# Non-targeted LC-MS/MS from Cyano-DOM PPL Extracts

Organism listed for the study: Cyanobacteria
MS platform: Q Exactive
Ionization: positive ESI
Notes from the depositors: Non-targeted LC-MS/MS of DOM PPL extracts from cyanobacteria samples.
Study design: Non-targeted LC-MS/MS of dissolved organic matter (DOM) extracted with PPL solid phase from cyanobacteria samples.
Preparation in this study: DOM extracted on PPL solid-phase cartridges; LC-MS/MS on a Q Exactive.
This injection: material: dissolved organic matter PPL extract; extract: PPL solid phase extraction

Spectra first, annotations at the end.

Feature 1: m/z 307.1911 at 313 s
# ++++ 50-100%
151.075 [C9H11O2+ (loss of C9H16O2)]
# +++ 20-50%
189.127 [C13H17O+ (loss of C5H10O3)],207.138 [C13H19O2+ (loss of C5H8O2)],307.190 [C18H27O4+ (precursor)]
# ++ 5-20%
81.070 [C6H9+],99.044 [C5H7O2+],109.065 [C7H9O+ (loss of C11H18O3)],109.101 [C8H13+ (loss of C10H14O4)],121.101 [C9H13+ (loss of C9H14O4)],123.081 [C8H11O+ (loss of C10H16O3)],149.096 [C10H13O+ (loss of C8H14O3)],231.138 [C15H19O2+ (loss of C3H8O2)],249.148 [C15H21O3+ (loss of C3H6O)],289.180 [C18H25O3+ (loss of H2O)]
Feature 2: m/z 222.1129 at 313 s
# ++++ 50-100%
222.113 [C12H16NO3+ (precursor)]
# +++ 20-50%
58.065 [C3H8N+ (loss of C9H8O3)],119.049 [C8H7O+ (loss of C4H9NO2)],178.123 [C11H16NO+ (loss of CO2)]
# ++ 5-20%
91.054 [C7H7+ (loss of C5H9NO3)],135.044 [C8H7O2+ (loss of C4H9NO)],163.039 [C9H7O3+ (loss of C3H9N)],163.075 [C10H11O2+ (loss of C2H5NO)]
# + 0-5%
59.073,111.969,118.041,139.924,139.963,157.974
Feature 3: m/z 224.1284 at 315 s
# ++++ 50-100%
224.128 [C12H18NO3+ (precursor)]
# +++ 20-50%
165.055 [C9H9O3+ (loss of C3H9N)]
# ++ 5-20%
58.065 [C3H8N+ (loss of C9H10O3)],60.081 [C3H10N+ (loss of C9H8O3)],79.054 [C6H7+ (loss of C6H11NO3)],93.070 [C7H9+ (loss of C5H9NO3)],113.964,121.065 [C8H9O+ (loss of C4H9NO2)],131.974,141.959,159.969
# + 0-5%
119.049 [C8H7O+ (loss of C4H11NO2)],182.985,200.972
Feature 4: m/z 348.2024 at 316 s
# ++++ 50-100%
74.096,97.065 [C6H9O+],99.044 [C5H7O2+],113.060 [C6H9O2+]
# +++ 20-50%
95.049 [C6H7O+],101.060 [C5H9O2+],111.081 [C7H11O+],348.203 [C16H30NO7+ (precursor)]
# ++ 5-20%
55.054 [C4H7+],69.070 [C5H9+],71.049 [C4H7O+],95.086 [C7H11+],115.075 [C6H11O2+],123.080 [C8H11O+]
Feature 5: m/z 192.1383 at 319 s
# ++++ 50-100%
133.065 [C9H9O+ (loss of C3H9N)],192.138 [C12H18NO+ (precursor)]
# ++ 5-20%
58.065 [C3H8N+ (loss of C9H10O)],105.070 [C8H9+ (loss of C4H9NO)]
# + 0-5%
128.019
Feature 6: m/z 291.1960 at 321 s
# ++++ 50-100%
189.127 [C13H17O+ (loss of C5H10O2)],215.143 [C15H19O+ (loss of C3H8O2)],231.174 [C16H23O+ (loss of C2H4O2)],273.185 [C18H25O2+ (loss of H2O)],291.195 [C18H27O3+ (precursor)]
# +++ 20-50%
101.060 [C5H9O2+ (loss of C13H18O)],157.101 [C12H13+ (loss of C6H14O3)],163.112 [C11H15O+ (loss of C7H12O2)],173.132 [C13H17+ (loss of C5H10O3)],175.112 [C12H15O+ (loss of C6H12O2)],191.143 [C13H19O+ (loss of C5H8O2)],213.164 [C16H21+ (loss of C2H6O3)],233.154 [C15H21O2+ (loss of C3H6O)],255.174 [C18H23O+ (loss of 2 H2O)]
Feature 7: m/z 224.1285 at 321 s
# ++++ 50-100%
224.128 [C12H18NO3+ (precursor)]
# +++ 20-50%
165.055 [C9H9O3+ (loss of C3H9N)]
# ++ 5-20%
58.065 [C3H8N+ (loss of C9H10O3)],60.081 [C3H10N+ (loss of C9H8O3)],79.054 [C6H7+ (loss of C6H11NO3)],93.070 [C7H9+ (loss of C5H9NO3)],113.964,121.065 [C8H9O+ (loss of C4H9NO2)],131.974,141.959,159.969
# + 0-5%
119.049 [C8H7O+ (loss of C4H11NO2)],182.985,200.972
Feature 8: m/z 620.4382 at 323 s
# ++++ 50-100%
57.070 [C4H9+],89.060 [C4H9O2+],133.086 [C6H13O3+]
# +++ 20-50%
130.159,177.112 [C8H17O4+],233.190 [C16H25O+],277.216 [C18H29O2+],603.411 [C32H59O10+ (loss of NH3)]
# ++ 5-20%
74.096,87.044 [C4H7O2+],121.065 [C8H9O+],147.081 [C10H11O+],165.091 [C10H13O2+],620.438 [C32H62NO10+ (precursor)]
Feature 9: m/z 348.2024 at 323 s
# ++++ 50-100%
97.065 [C6H9O+],99.044 [C5H7O2+],113.060 [C6H9O2+]
# +++ 20-50%
101.060 [C5H9O2+]
# ++ 5-20%
55.054 [C4H7+],57.034 [C3H5O+],59.049 [C3H7O+],73.065 [C4H9O+],74.097,103.039 [C4H7O3+],111.081 [C7H11O+],115.076 [C6H11O2+],125.060 [C7H9O2+],348.200 [C16H30NO7+ (precursor)]
Feature 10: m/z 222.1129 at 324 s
# ++++ 50-100%
222.113 [C12H16NO3+ (precursor)]
# +++ 20-50%
58.065 [C3H8N+ (loss of C9H8O3)],119.049 [C8H7O+ (loss of C4H9NO2)],178.123 [C11H16NO+ (loss of CO2)]
# ++ 5-20%
91.054 [C7H7+ (loss of C5H9NO3)],135.044 [C8H7O2+ (loss of C4H9NO)],163.039 [C9H7O3+ (loss of C3H9N)],163.075 [C10H11O2+ (loss of C2H5NO)]
# + 0-5%
59.073,111.969,118.041,139.924,139.963,157.974
Feature 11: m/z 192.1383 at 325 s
# ++++ 50-100%
133.065 [C9H9O+ (loss of C3H9N)],192.138 [C12H18NO+ (precursor)]
# ++ 5-20%
58.065 [C3H8N+ (loss of C9H10O)],105.070 [C8H9+ (loss of C4H9NO)]
# + 0-5%
128.019
Feature 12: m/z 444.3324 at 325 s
# ++++ 50-100%
74.096,89.060,315.181 [C16H27O6+ (loss of C8H19N)]
# +++ 20-50%
57.070 [C4H9+],121.065 [C8H9O+],130.159,133.086,165.091 [C10H13O2+],427.305 [C24H43O6+ (loss of NH3)]
# ++ 5-20%
147.080 [C10H11O+],177.112,209.118 [C12H17O3+],233.190 [C16H25O+],277.217
Feature 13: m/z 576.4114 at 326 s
# ++++ 50-100%
57.070 [C4H9+],89.060 [C4H9O2+],133.086 [C6H13O3+]
# +++ 20-50%
121.065 [C8H9O+],165.091 [C10H13O2+],177.112 [C8H17O4+],233.190 [C16H25O+],277.216 [C18H29O2+],559.384 [C30H55O9+ (loss of NH3)]
# ++ 5-20%
74.096,87.044 [C4H7O2+],130.159,447.258 [C22H39O9+ (loss of C8H19N)],576.411 [C30H58NO9+ (precursor)]
Feature 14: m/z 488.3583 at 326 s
# ++++ 50-100%
89.060,133.086,359.207 [C18H31O7+ (loss of C8H19N)],471.331 [C26H47O7+ (loss of NH3)]
# +++ 20-50%
57.070 [C4H9+],74.096,121.065 [C8H9O+],130.159,165.091 [C10H13O2+],233.190 [C16H25O+],277.216
# ++ 5-20%
147.081 [C10H11O+],177.112,209.117 [C12H17O3+]
Feature 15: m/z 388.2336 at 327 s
# ++++ 50-100%
74.097,97.065 [C6H9O+],99.081 [C6H11O+],115.076 [C6H11O2+],127.075 [C7H11O2+]
# +++ 20-50%
57.034 [C3H5O+],101.060 [C5H9O2+],109.065 [C7H9O+],111.081 [C7H11O+],113.060 [C6H9O2+],123.081 [C8H11O+],125.060 [C7H9O2+],169.086 [C9H13O3+],371.205 [C19H31O7+ (loss of NH3)]
Feature 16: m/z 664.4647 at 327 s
# ++++ 50-100%
57.070 [C4H9+],89.060 [C4H9O2+],133.086 [C6H13O3+]
# +++ 20-50%
87.044 [C4H7O2+],177.112 [C8H17O4+],233.190 [C16H25O+],277.216 [C18H29O2+]
# ++ 5-20%
121.065 [C8H9O+],131.070 [C6H11O3+],147.080 [C10H11O+],165.091 [C10H13O2+],321.244 [C20H33O3+],647.438 [C34H63O11+ (loss of NH3)],664.464 [C34H66NO11+ (precursor)]
Feature 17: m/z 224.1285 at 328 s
# ++++ 50-100%
224.128 [C12H18NO3+ (precursor)]
# +++ 20-50%
165.055 [C9H9O3+ (loss of C3H9N)]
# ++ 5-20%
58.065 [C3H8N+ (loss of C9H10O3)],60.081 [C3H10N+ (loss of C9H8O3)],79.054 [C6H7+ (loss of C6H11NO3)],93.070 [C7H9+ (loss of C5H9NO3)],113.964,121.065 [C8H9O+ (loss of C4H9NO2)],141.959,159.969
# + 0-5%
91.054 [C7H7+ (loss of C5H11NO3)],119.049 [C8H7O+ (loss of C4H11NO2)],131.974,200.972
Feature 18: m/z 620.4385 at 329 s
# ++++ 50-100%
57.070 [C4H9+],89.060 [C4H9O2+],133.086 [C6H13O3+]
# +++ 20-50%
121.065 [C8H9O+],177.112 [C8H17O4+],233.190 [C16H25O+],277.216 [C18H29O2+],603.410 [C32H59O10+ (loss of NH3)]
# ++ 5-20%
87.044 [C4H7O2+],130.159,147.080 [C10H11O+],165.091 [C10H13O2+],491.284 [C24H43O10+ (loss of C8H19N)],620.438 [C32H62NO10+ (precursor)]
Feature 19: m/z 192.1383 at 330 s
# ++++ 50-100%
192.138 [C12H18NO+ (precursor)]
# +++ 20-50%
133.065 [C9H9O+ (loss of C3H9N)]
# ++ 5-20%
58.065 [C3H8N+ (loss of C9H10O)],105.070 [C8H9+ (loss of C4H9NO)]
# + 0-5%
119.049 [C8H7O+ (loss of C4H11N)],128.019
Feature 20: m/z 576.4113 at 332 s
# ++++ 50-100%
89.060 [C4H9O2+],133.086 [C6H13O3+]
# +++ 20-50%
57.070 [C4H9+],121.065 [C8H9O+],177.112 [C8H17O4+],233.190 [C16H25O+],277.216 [C18H29O2+],559.384 [C30H55O9+ (loss of NH3)]
# ++ 5-20%
74.096,87.044 [C4H7O2+],147.081 [C10H11O+],165.091 [C10H13O2+],447.260 [C22H39O9+ (loss of C8H19N)],576.410 [C30H58NO9+ (precursor)]

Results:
1 (307.1911): The ion is C18H27O4+. Estimated probability 0.96.
2 (222.1129): The ion is C12H16NO3+. Estimated probability 1.00.
Ranked candidates for C12H16NO3 [M]+: 0.09 C[N+](C)(C)CC(=O)c1ccc(C(=O)O)cc1 (in silico); 0.07 C[N+](C)(C)C(C(=O)O)C(=O)c1ccccc1 (in silico); 0.84 none of these
3 (224.1284): The ion is C12H18NO3+.
4 (348.2024): Tentative composition C16H30NO7+.
5 (192.1383): The ion is C12H18NO+. Estimated probability 0.91.
Ranked candidates for C12H18NO [M]+: 0.30 (4-acetylphenyl)methyl-trimethylazanium, CC(=O)c1ccc(C[N+](C)(C)C)cc1; 0.70 none of these
6 (291.1960): The ion is C18H27O3+.
7 (224.1285): The ion is C12H18NO3+. Estimated probability 1.00.
8 (620.4382): The ion is C32H62NO10+.
9 (348.2024): The ion is C16H30NO7+. Estimated probability 0.96.
10 (222.1129): The ion is C12H16NO3+.
Ranked candidates for C12H16NO3 [M]+: 0.09 C[N+](C)(C)CC(=O)c1ccc(C(=O)O)cc1 (in silico); 0.07 C[N+](C)(C)C(C(=O)O)C(=O)c1ccccc1 (in silico); 0.84 none of these
11 (192.1383): The ion is C12H18NO+.
Ranked candidates for C12H18NO [M]+: 0.30 (4-acetylphenyl)methyl-trimethylazanium, CC(=O)c1ccc(C[N+](C)(C)C)cc1; 0.70 none of these
12 (444.3324): The ion is C24H46NO6+. Estimated probability 0.98.
13 (576.4114): The ion is C30H58NO9+.
14 (488.3583): The ion is C26H50NO7+. Likely class: Benzene and substituted derivatives.
15 (388.2336): The ion is C19H34NO7+. Estimated probability 0.98.
16 (664.4647): The ion is C34H66NO11+. Likely class: Benzene and substituted derivatives.
17 (224.1285): The ion is C12H18NO3+.
18 (620.4385): The ion is C32H62NO10+.
19 (192.1383): The ion is C12H18NO+.
Ranked candidates for C12H18NO [M]+: 0.30 (4-acetylphenyl)methyl-trimethylazanium, CC(=O)c1ccc(C[N+](C)(C)C)cc1; 0.70 none of these
20 (576.4113): The ion is C30H58NO9+.
